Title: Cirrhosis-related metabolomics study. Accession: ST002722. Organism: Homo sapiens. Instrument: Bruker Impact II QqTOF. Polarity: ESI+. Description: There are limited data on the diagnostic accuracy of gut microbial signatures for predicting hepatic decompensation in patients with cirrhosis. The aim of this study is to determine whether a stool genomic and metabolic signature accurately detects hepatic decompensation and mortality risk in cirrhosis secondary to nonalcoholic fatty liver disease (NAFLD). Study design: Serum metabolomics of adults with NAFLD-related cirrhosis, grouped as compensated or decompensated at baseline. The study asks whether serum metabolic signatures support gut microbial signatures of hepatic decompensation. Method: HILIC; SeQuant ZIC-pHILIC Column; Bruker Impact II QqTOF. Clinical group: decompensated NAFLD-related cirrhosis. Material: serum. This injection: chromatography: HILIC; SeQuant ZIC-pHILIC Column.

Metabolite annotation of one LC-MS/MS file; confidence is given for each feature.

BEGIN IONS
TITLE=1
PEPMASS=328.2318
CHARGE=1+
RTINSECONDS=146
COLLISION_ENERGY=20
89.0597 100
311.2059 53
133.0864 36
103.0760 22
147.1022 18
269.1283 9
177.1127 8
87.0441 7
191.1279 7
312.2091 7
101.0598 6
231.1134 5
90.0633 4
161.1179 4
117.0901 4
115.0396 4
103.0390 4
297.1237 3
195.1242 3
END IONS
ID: C14H34NO7+; most likely C14H30O7 as [M+NH4]+. No structure assigned. Likely class: Organooxygen compounds. Confidence 0.97.
Ranked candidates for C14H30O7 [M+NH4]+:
  OCCCOCCOCCOCCOCCOCCCO 0.10
  OCCCOCCCOCCOCCOCCOCCO (in silico) 0.05
  CC(O)COC(C)COCCOCCOCCOCCO (in silico) 0.04
  other 0.81
Peak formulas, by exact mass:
  m/z 87.0441 C4H7O2+
  m/z 89.0597 C4H9O2+
  m/z 101.0598 C5H9O2+
  m/z 103.0760 C5H11O2+
  m/z 133.0864 C6H13O3+
  m/z 147.1022 C7H15O3+
  m/z 177.1127 C8H17O4+
  m/z 311.2059 C14H31O7+

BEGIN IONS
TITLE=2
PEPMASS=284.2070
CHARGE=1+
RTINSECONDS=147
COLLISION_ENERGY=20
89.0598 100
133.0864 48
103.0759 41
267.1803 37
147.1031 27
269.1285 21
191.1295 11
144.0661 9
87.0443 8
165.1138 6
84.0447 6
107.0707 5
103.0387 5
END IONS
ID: C12H30NO6+; most likely C12H26O6 as [M+NH4]+. No structure assigned. Likely class: Organooxygen compounds. Confidence 0.96.
Ranked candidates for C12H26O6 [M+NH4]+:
  CC(CO)OCC(C)OCCOCCOCCO (in silico) 0.05
  CC(O)COC(C)COCCOCCOCCO (in silico) 0.05
  COCCOCCOCCOCCOC(C)CO 0.03
  other 0.87
Peak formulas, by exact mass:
  m/z 87.0443 C4H7O2+
  m/z 89.0598 C4H9O2+
  m/z 103.0387 C4H7O3+
  m/z 103.0759 C5H11O2+
  m/z 107.0707 C4H11O3+
  m/z 133.0864 C6H13O3+
  m/z 147.1031 C7H15O3+
  m/z 165.1138 C7H17O4+
  m/z 191.1295 C9H19O4+
  m/z 267.1803 C12H27O6+

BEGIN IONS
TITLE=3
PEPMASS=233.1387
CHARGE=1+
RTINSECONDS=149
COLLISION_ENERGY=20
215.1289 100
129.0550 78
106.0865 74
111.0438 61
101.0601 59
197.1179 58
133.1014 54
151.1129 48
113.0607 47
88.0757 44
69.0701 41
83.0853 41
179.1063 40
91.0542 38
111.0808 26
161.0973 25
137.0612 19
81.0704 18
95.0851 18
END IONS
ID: C11H21O5+; most likely C11H20O5 as [M+H]+. No structure assigned. Confidence 0.92.
Ranked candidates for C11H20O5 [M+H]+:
  neopentyl glycol adipate, CC(C)(CO)COC(=O)CCCCC(=O)O 0.11
  other 0.89
Peak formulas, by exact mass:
  m/z 69.0701 C5H9+
  m/z 81.0704 C6H9+
  m/z 83.0853 C6H11+
  m/z 91.0542 C7H7+
  m/z 95.0851 C7H11+
  m/z 101.0601 C5H9O2+
  m/z 111.0438 C6H7O2+
  m/z 111.0808 C7H11O+
  m/z 113.0607 C6H9O2+
  m/z 129.0550 C6H9O3+
  m/z 133.1014 C10H13+
  m/z 137.0612 C8H9O2+
  m/z 151.1129 C10H15O+
  m/z 161.0973 C11H13O+
  m/z 179.1063 C11H15O2+
  m/z 197.1179 C11H17O3+
  m/z 215.1289 C11H19O4+

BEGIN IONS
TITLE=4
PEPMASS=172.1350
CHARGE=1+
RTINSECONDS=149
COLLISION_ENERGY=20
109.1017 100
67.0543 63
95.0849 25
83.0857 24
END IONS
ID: Ion formula C9H18NO2+; adduct and structure open. Confidence 1.00.
Peak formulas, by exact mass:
  m/z 67.0543 C5H7+
  m/z 83.0857 C6H11+
  m/z 95.0849 C7H11+
  m/z 109.1017 C8H13+

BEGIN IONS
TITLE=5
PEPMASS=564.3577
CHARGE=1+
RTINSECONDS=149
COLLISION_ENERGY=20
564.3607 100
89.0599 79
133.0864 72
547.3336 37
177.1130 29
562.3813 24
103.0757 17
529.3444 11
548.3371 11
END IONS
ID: C24H50O13, seen as [M+NH4]+; assigned to dodecaethylene glycol, OCCOCCOCCOCCOCCOCCOCCOCCOCCOCCOCCOCCO. Likely class: Organooxygen compounds. Confidence 0.93.
Ranked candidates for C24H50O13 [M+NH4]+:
  dodecaethylene glycol, OCCOCCOCCOCCOCCOCCOCCOCCOCCOCCOCCOCCO 0.93
  other 0.07
Peak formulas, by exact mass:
  m/z 89.0599 C4H9O2+ (*CCOCCO)
  m/z 103.0757 C5H11O2+
  m/z 133.0864 C6H13O3+ (*CCOCCOCCO)
  m/z 177.1130 C8H17O4+ (*CCOCCOCCOCCO)
  m/z 547.3336 C24H51O13+
  m/z 564.3607 C24H54NO13+ precursor

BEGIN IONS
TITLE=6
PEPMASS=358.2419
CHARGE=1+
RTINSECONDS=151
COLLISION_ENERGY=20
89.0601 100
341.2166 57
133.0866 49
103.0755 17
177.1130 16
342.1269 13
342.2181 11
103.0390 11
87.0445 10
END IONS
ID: C15H36NO8+; most likely C15H32O8 as [M+NH4]+. No structure assigned. Likely class: Organooxygen compounds. Confidence 0.97.
Ranked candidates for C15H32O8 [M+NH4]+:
  COCCOCCOCCOCCOCCOCCOCCO 0.30
  OCCCOCCOCCOCCOCCOCCOCCO 0.19
  CC(O)COCCOCCOCCOCCOCCOCCO 0.17
  CC(CO)OCCOCCOCCOCCOCCOCCO (in silico) 0.03
  other 0.31
Peak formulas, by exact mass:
  m/z 87.0445 C4H7O2+
  m/z 89.0601 C4H9O2+
  m/z 103.0390 C4H7O3+
  m/z 103.0755 C5H11O2+
  m/z 133.0866 C6H13O3+
  m/z 177.1130 C8H17O4+
  m/z 341.2166 C15H33O8+

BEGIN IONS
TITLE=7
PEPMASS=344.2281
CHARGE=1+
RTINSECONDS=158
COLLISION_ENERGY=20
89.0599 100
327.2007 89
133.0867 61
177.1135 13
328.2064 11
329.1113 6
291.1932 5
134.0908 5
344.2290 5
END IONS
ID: C14H30O8, seen as [M+NH4]+; assigned to heptaethylene glycol, OCCOCCOCCOCCOCCOCCOCCO. Likely class: Organooxygen compounds. Confidence 0.95.
Ranked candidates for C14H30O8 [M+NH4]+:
  heptaethylene glycol, OCCOCCOCCOCCOCCOCCOCCO 0.95
  other 0.05
Peak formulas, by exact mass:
  m/z 89.0599 C4H9O2+ (*CCOCCO)
  m/z 133.0867 C6H13O3+ (*CCOCCOCCO)
  m/z 177.1135 C8H17O4+ (*CCOCCOCCOCCO)
  m/z 327.2007 C14H31O8+
  m/z 344.2290 C14H34NO8+ precursor

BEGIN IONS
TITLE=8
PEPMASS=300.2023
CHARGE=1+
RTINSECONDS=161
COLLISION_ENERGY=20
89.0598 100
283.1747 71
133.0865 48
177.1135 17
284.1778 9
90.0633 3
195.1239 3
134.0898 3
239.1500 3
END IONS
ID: C12H26O7, seen as [M+NH4]+; assigned to Hexaethylene glycol, OCCOCCOCCOCCOCCOCCO. Likely class: Organooxygen compounds. Confidence 0.94.
Ranked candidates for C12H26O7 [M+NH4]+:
  Hexaethylene glycol, OCCOCCOCCOCCOCCOCCO 0.94
  other 0.06
Peak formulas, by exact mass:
  m/z 89.0598 C4H9O2+ (*CCOCCO)
  m/z 133.0865 C6H13O3+ (*CCOCCOCCO)
  m/z 283.1747 C12H27O7+

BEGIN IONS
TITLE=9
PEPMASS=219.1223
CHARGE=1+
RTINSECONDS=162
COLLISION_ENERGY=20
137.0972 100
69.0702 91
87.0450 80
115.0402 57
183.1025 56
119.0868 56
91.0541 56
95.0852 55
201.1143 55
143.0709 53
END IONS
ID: Ion formula probably C10H19O5+. Confidence 0.70.
Ranked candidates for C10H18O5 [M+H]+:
  neopentyl glycol glutarate, CC(C)(CO)COC(=O)CCCC(=O)O 0.45
  5-(5-hydroxypentoxy)-5-oxopentanoic acid, O=C(O)CCCC(=O)OCCCCCO 0.05
  other 0.50
Peak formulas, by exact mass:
  m/z 69.0702 C5H9+
  m/z 87.0450 C4H7O2+
  m/z 91.0541 C7H7+
  m/z 95.0852 C7H11+
  m/z 115.0402 C5H7O3+
  m/z 119.0868 C9H11+
  m/z 137.0972 C9H13O+
  m/z 143.0709 C7H11O3+
  m/z 183.1025 C10H15O3+
  m/z 201.1143 C10H17O4+

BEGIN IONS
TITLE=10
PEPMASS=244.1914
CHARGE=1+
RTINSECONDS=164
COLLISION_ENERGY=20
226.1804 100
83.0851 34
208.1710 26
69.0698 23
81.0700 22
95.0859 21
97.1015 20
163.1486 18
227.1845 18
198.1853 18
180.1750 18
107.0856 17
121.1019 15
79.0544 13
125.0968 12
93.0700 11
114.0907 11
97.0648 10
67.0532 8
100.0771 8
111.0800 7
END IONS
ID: Ion formula C13H26NO3+; adduct and structure open. Likely class: Fatty Acyls. Confidence 1.00.
Peak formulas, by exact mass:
  m/z 67.0532 C5H7+
  m/z 69.0698 C5H9+
  m/z 79.0544 C6H7+
  m/z 81.0700 C6H9+
  m/z 83.0851 C6H11+
  m/z 93.0700 C7H9+
  m/z 95.0859 C7H11+
  m/z 97.0648 C6H9O+
  m/z 97.1015 C7H13+
  m/z 100.0771 C5H10NO+
  m/z 107.0856 C8H11+
  m/z 111.0800 C7H11O+
  m/z 114.0907 C6H12NO+
  m/z 121.1019 C9H13+
  m/z 125.0968 C8H13O+
  m/z 163.1486 C12H19+
  m/z 180.1750 C12H22N+
  m/z 198.1853 C12H24NO+
  m/z 208.1710 C13H22NO+
  m/z 226.1804 C13H24NO2+

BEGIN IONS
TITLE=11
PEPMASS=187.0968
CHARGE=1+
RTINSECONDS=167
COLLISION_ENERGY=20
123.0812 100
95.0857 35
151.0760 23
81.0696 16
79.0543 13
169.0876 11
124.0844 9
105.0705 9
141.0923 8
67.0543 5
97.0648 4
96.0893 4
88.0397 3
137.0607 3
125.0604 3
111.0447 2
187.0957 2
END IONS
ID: Ion formula C9H15O4+; adduct and structure open. Confidence 1.00.
Peak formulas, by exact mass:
  m/z 67.0543 C5H7+
  m/z 79.0543 C6H7+
  m/z 81.0696 C6H9+
  m/z 95.0857 C7H11+
  m/z 105.0705 C8H9+
  m/z 123.0812 C8H11O+
  m/z 141.0923 C8H13O2+
  m/z 151.0760 C9H11O2+
  m/z 169.0876 C9H13O3+
  m/z 187.0957 C9H15O4+ precursor

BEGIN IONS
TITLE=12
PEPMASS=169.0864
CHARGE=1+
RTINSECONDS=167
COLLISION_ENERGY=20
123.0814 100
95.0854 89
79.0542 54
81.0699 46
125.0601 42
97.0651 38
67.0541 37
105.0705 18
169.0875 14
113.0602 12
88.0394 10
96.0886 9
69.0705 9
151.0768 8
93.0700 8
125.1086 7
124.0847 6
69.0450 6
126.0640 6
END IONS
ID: Ion formula C9H13O3+; adduct and structure open. Confidence 1.00.
Peak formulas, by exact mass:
  m/z 67.0541 C5H7+
  m/z 69.0705 C5H9+
  m/z 79.0542 C6H7+
  m/z 81.0699 C6H9+
  m/z 93.0700 C7H9+
  m/z 95.0854 C7H11+
  m/z 97.0651 C6H9O+
  m/z 105.0705 C8H9+
  m/z 113.0602 C6H9O2+
  m/z 123.0814 C8H11O+
  m/z 125.0601 C7H9O2+
  m/z 151.0768 C9H11O2+
  m/z 169.0875 C9H13O3+ precursor

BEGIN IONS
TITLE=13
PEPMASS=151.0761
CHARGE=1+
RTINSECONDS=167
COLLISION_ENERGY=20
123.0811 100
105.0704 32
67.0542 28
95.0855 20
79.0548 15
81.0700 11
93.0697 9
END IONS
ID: Ion formula C9H11O2+; adduct and structure open. Confidence 1.00.
Peak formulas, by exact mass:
  m/z 67.0542 C5H7+
  m/z 79.0548 C6H7+
  m/z 81.0700 C6H9+
  m/z 93.0697 C7H9+
  m/z 95.0855 C7H11+
  m/z 105.0704 C8H9+
  m/z 123.0811 C8H11O+

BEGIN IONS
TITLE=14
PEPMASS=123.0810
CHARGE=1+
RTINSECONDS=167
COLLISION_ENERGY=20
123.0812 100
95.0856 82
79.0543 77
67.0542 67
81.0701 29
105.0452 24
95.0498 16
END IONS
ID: Ion formula C8H11O+; adduct and structure open. Confidence 1.00.
Peak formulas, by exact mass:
  m/z 67.0542 C5H7+
  m/z 79.0543 C6H7+
  m/z 81.0701 C6H9+
  m/z 95.0498 C6H7O+
  m/z 95.0856 C7H11+
  m/z 123.0812 C8H11O+ precursor

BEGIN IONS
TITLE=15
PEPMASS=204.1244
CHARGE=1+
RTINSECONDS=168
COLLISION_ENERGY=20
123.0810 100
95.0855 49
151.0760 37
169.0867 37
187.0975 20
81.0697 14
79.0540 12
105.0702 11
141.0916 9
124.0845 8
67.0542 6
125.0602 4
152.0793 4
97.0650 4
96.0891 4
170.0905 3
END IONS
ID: C9H18NO4+; most likely C9H14O4 as [M+NH4]+. No structure assigned. Confidence 0.97.
Peak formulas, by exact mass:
  m/z 67.0542 C5H7+
  m/z 79.0540 C6H7+
  m/z 81.0697 C6H9+
  m/z 95.0855 C7H11+
  m/z 97.0650 C6H9O+
  m/z 105.0702 C8H9+
  m/z 123.0810 C8H11O+
  m/z 125.0602 C7H9O2+
  m/z 141.0916 C8H13O2+
  m/z 151.0760 C9H11O2+
  m/z 169.0867 C9H13O3+
  m/z 187.0975 C9H15O4+

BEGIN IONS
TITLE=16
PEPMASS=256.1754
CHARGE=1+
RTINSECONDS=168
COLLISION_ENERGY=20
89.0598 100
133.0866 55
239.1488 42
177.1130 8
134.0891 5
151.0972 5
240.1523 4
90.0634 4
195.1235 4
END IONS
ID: C10H22O6, seen as [M+NH4]+; assigned to pentaethylene glycol, OCCOCCOCCOCCOCCO. Likely class: Organooxygen compounds. Confidence 0.91.
Ranked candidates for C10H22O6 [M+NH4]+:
  pentaethylene glycol, OCCOCCOCCOCCOCCO 0.91
  other 0.09
Peak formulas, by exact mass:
  m/z 89.0598 C4H9O2+ (*CCOCCO)
  m/z 133.0866 C6H13O3+ (*CCOCCOCCO)
  m/z 151.0972 C6H15O4+ (*OCCOCCOCCO)
  m/z 177.1130 C8H17O4+ (*CCOCCOCCOCCO)
  m/z 239.1488 C10H23O6+

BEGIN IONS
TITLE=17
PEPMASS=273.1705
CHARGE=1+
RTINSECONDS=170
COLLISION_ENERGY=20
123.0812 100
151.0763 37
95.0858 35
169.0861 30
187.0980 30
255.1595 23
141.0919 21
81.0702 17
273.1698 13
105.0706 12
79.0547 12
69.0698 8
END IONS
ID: Ion formula C14H25O5+; adduct and structure open. Confidence 0.99.
Peak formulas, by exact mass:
  m/z 69.0698 C5H9+
  m/z 79.0547 C6H7+
  m/z 81.0702 C6H9+
  m/z 95.0858 C7H11+
  m/z 105.0706 C8H9+
  m/z 123.0812 C8H11O+
  m/z 141.0919 C8H13O2+
  m/z 169.0861 C9H13O3+
  m/z 187.0980 C9H15O4+
  m/z 255.1595 C14H23O4+
  m/z 273.1698 C14H25O5+ precursor

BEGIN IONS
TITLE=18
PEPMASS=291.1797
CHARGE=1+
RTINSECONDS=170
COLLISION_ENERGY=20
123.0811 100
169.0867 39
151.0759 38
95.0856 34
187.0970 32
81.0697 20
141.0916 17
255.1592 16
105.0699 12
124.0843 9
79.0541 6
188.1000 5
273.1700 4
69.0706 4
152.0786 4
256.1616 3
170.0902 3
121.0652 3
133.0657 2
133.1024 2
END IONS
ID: C14H27O6+; most likely C14H26O6 as [M+H]+. No structure assigned. Confidence 0.99.
Peak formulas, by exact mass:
  m/z 79.0541 C6H7+
  m/z 81.0697 C6H9+
  m/z 95.0856 C7H11+
  m/z 105.0699 C8H9+
  m/z 123.0811 C8H11O+
  m/z 141.0916 C8H13O2+
  m/z 151.0759 C9H11O2+
  m/z 187.0970 C9H15O4+
  m/z 255.1592 C14H23O4+
  m/z 273.1700 C14H25O5+
